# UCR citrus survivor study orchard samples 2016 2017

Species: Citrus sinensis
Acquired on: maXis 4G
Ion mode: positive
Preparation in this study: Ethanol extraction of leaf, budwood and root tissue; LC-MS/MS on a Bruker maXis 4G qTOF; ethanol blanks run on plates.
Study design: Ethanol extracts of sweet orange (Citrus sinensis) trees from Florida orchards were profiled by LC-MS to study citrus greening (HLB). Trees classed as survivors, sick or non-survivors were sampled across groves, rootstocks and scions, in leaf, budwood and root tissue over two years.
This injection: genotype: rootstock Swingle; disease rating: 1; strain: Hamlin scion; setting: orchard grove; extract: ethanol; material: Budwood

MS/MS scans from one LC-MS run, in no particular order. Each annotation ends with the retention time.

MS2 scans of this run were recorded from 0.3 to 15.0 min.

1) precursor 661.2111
++++ (>50%): 575.174 661.210 [precursor]
+++ (15-50%): 576.176
++ (4-15%): 177.057 337.105 [C18H18NaO5+] 515.148 [C24H28NaO11+] 557.165
+ (<4%): 145.030 147.043 178.054 180.079 338.106 377.055 550.651 558.160 559.149 [C27H27O13+] 575.102 [C24H24NaO15+ (C6H14 lost)] 577.181
ID: C30H38NaO15+; most likely C30H38O15 as [M+Na]+. No structure assigned. Eluted at 2.71 min.

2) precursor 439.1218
++++ (>50%): 353.083 439.122 [precursor]
++ (4-15%): 151.040 [C8H7O3+] 354.089
+ (<4%): 173.154 [C10H21O2+] 293.066 [C14H13O7+] 335.065
ID: C18H24NaO11+; most likely C18H24O11 as [M+Na]+. No structure assigned. Class: Tannins. Eluted at 2.27 min.
Structure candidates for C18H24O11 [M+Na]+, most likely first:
- COc1cc(C(=O)OCC2OC(OC(C)(C)C(=O)O)C(O)C(O)C2O)ccc1O (in silico) (22%)
- other (78%)

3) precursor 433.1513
++++ (>50%): 433.150 [precursor]
+++ (15-50%): 403.102 [C20H19O9+ (C2H6 lost)]
++ (4-15%): 373.058 404.108 418.129
+ (<4%): 229.086 [C14H13O3+] 271.057 314.085 317.063 [C16H13O7+] 327.088 [C18H15O6+] 331.083 [C17H15O7+] 342.076 345.061 [C17H13O8+ (C5H12O lost)] 357.102 387.074 388.076 388.137 417.128
ID: C22H25O9+; most likely C22H24O9 as [M+H]+. No structure assigned. Class: Flavonoids. Eluted at 5.48 min.

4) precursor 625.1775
++++ (>50%): 355.081 [C19H15O7+] 487.125 625.175 [precursor]
+++ (15-50%): 319.084 325.069 [C18H13O6+] 367.081 [C20H15O7+] 385.090 [C20H17O8+] 409.093 421.093 439.101 451.101 469.111 505.131 [C24H25O12+] 589.154 [C28H29O14+ (2 H2O lost)] 607.168 [C28H31O15+ (H2O lost)] 608.176
++ (4-15%): 379.082 622.035
ID: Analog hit: 5,7-dihydroxy-3-(4-hydroxyphenyl)-6,8-bis[3,4,5-trihydroxy-6-(hydroxymethyl)oxan-2-yl]chromen-4-one | O=c1c(-c2ccc(O)cc2)coc2c(C3OC(CO)C(O)C(O)C3O)c(O)c(C3OC(CO)C(O)C(O)C3O)c(O)c12 | [M+H]+ | delta +30.0106 | +CH2O. Ion C28H33O16+, neutral C28H32O16. The scaffold is a hypothesis. Eluted at 1.91 min.

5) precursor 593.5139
++++ (>50%): 313.275 [C19H37O3+] 337.275 [C21H37O3+]
+++ (15-50%): 263.237 [C18H31O+] 314.280 575.503 [C37H67O4+ (H2O lost)] 576.510
++ (4-15%): 104.067 109.104 123.115 165.130 218.203 239.243 249.807 310.309 313.319 355.172 576.453 593.508 [precursor]
ID: The ion is C37H69O5+. Class: Glycerolipids. Eluted at 12.64 min.

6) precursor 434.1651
++++ (>50%): 151.039 [C8H7O3+] 313.091 [C14H17O8+]
+++ (15-50%): 169.048 [C8H9O4+] 295.079
++ (4-15%): 124.993 133.848 145.048 [C6H9O4+] 167.107 [C10H15O2+] 181.066 [C13H9O+] 207.067 229.086 [C14H13O3+] 258.057 310.964 341.076 351.067 352.041 353.066 415.110
ID: The ion is C18H28NO11+. Eluted at 2.28 min.

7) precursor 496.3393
++++ (>50%): 184.074 496.338 [precursor]
+++ (15-50%): 104.108
++ (4-15%): 124.999 [C2H6O4P+] 184.017 229.092 237.158 244.084 251.074 269.215 346.843 350.876 352.356 [C23H46NO+] 354.840 358.921 362.958 411.132 478.336
ID: The ion is C24H51NO7P+. Class: Glycerophospholipids. Eluted at 7.29 min.

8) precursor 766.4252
++++ (>50%): 766.425 [precursor]
+++ (15-50%): 256.145 284.139 [C16H18N3O2+] 355.178
++ (4-15%): 159.094 187.089 271.177 [C12H23N4O3+] 285.144 356.179 440.264 468.259 469.273 539.294 554.271 610.324 667.351 [C33H47N8O7+ (C5H9NO lost)] 695.377 [C36H51N6O8+ (C2H5N3 lost)] 739.439
ID: C38H56N9O8+; most likely C38H55N9O8 as [M+H]+. No structure assigned. Class: Carboxylic acids and derivatives. Eluted at 4.26 min.

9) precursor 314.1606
++++ (>50%): 121.065 [C8H9O+] 314.160 [precursor]
+++ (15-50%): 144.102 [C7H14NO2+]
++ (4-15%): 122.067 145.104 149.060 [C9H9O2+] 152.109
ID: C15H24NO6+; most likely C15H23NO6 as [M+H]+. No structure assigned. Eluted at 0.30 min.
Structure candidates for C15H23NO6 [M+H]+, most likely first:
- CNCCc1ccc(OC2OC(CO)C(O)C(O)C2O)cc1 (in silico) (19%)
- other (81%)

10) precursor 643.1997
++++ (>50%): 557.163 643.202 [precursor]
+++ (15-50%): 558.165
++ (4-15%): 262.062 337.106 338.121 357.131 539.147 [C26H28NaO11+] 559.171 640.196
+ (<4%): 207.061 [C9H12NaO4+] 234.065 266.093 305.076 [C17H14NaO4+] 325.105 447.094 [C21H19O11+] 518.173 559.127
ID: [M+Na]+ of C30H36O14: COc1cc(C2Oc3c(OC)cc(C=CC(=O)OCC4OC(OC(C)(C)C(=O)O)C(O)C(O)C4O)cc3C2CO)ccc1O, or an isomer much like it. Class: 2-arylbenzofuran flavonoids. Eluted at 3.51 min.
Structure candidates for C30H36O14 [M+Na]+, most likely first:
- COc1cc(C2Oc3c(OC)cc(C=CC(=O)OCC4OC(OC(C)(C)C(=O)O)C(O)C(O)C4O)cc3C2CO)ccc1O (93%)
- other (7%)

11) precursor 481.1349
++++ (>50%): 251.070 [C16H11O3+]
+++ (15-50%): 151.040 [C8H7O3+] 252.073 269.078 [C16H13O4+] 343.083 [C18H15O7+] 445.115 [C22H21O10+ (2 H2O lost)] 463.130
++ (4-15%): 128.071 152.044 193.052 195.030 [C9H7O5+] 219.030 [C11H7O5+] 253.070 [C12H13O6+] 297.064 361.093 [C18H17O8+] 362.095 427.109 464.121
ID: C22H25O12+; most likely C22H24O12 as [M+H]+. No structure assigned. Eluted at 2.07 min.

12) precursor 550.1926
++++ (>50%): 205.050 [C11H9O4+] 207.067 [C11H11O4+]
+++ (15-50%): 175.041 352.105 [C16H18NO8+] 385.130 [C21H21O7+]
++ (4-15%): 119.050 [C8H7O+] 147.045 177.052 179.067 206.055 207.036 208.072 279.090 334.093 [C16H16NO7+] 353.103 [C20H17O6+] 355.123 [C13H23O11+] 371.109 550.189 [precursor]
ID: C26H32NO12+; most likely C26H31NO12 as [M+H]+. No structure assigned. Eluted at 2.62 min.
Structure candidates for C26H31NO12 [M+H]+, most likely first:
- COc1cc(C(O)C(CO)Oc2c(OC)cc(C=CC(=O)NC(CCC(=O)O)C(=O)O)cc2OC)ccc1O (in silico) (15%)
- other (85%)

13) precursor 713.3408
++++ (>50%): 713.339 [precursor]
+++ (15-50%): 159.091 [C10H11N2+] 685.346 [C36H45N8O6+ (CO lost)]
++ (4-15%): 195.108 212.139 [C10H18N3O2+] 256.143 [C15H18N3O+] 262.117 [C13H16N3O3+] 284.139 [C16H18N3O2+] 337.110 353.201 355.117 381.191 528.259 616.287 [C32H38N7O6+ (C5H7NO lost)] 642.301 [C34H40N7O6+ (C3H5NO lost)] 686.346
+ (<4%): 306.163 [C12H24N3O6+] 687.352
ID: C37H45N8O7+; most likely C37H44N8O7 as [M+H]+. No structure assigned. Class: Carboxylic acids and derivatives. Eluted at 3.90 min.
Structure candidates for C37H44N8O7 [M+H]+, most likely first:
- CC1NC(=O)CNC(=O)CNC(=O)C(Cc2ccccc2)NC(=O)C(Cc2c[nH]c3ccccc23)NC(=O)C2CCCN2C(=O)C2CCCN2C1=O (in silico) (21%)
- other (79%)

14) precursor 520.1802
++++ (>50%): 177.055 [C10H9O3+]
+++ (15-50%): 145.030 373.130
++ (4-15%): 149.062 178.059 179.069 [C10H11O3+] 215.069 [C13H11O3+] 229.082 233.087 259.100 [C8H19O9+] 265.088 325.111 [C12H21O10+] 337.108 [C20H17O5+] 355.119 [C20H19O6+] 356.124 406.101 517.238 520.181 [precursor]
ID: C25H30NO11+; most likely C25H29NO11 as [M+H]+. No structure assigned. Class: Carboxylic acids and derivatives. Eluted at 2.15 min.
Structure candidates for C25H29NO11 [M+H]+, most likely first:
- COc1cc(C(O)C(CO)Oc2ccc(C=CC(=O)NC(CCC(=O)O)C(=O)O)cc2OC)ccc1O (in silico) (21%)
- other (79%)

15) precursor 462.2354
++++ (>50%): 136.076 [C8H10NO+] 462.237 [precursor]
+++ (15-50%): 143.082 [C6H11N2O2+] 193.098 [C10H13N2O2+] 200.104 [C8H14N3O3+] 363.167 [C17H23N4O5+ (C5H9NO lost)] 391.198 [C19H27N4O5+ (C3H5NO lost)] 434.240 [C21H32N5O5+ (CO lost)]
++ (4-15%): 137.079 143.119 [C7H15N2O+] 171.114 [C8H15N2O2+] 221.095 235.148 [C18H19+] 292.132 [C19H18NO2+] 299.174 [C18H23N2O2+] 320.159 [C16H22N3O4+] 335.173 336.175
ID: C22H32N5O6+; most likely C22H31N5O6 as [M+H]+. No structure assigned. Class: Carboxylic acids and derivatives. Eluted at 2.53 min.
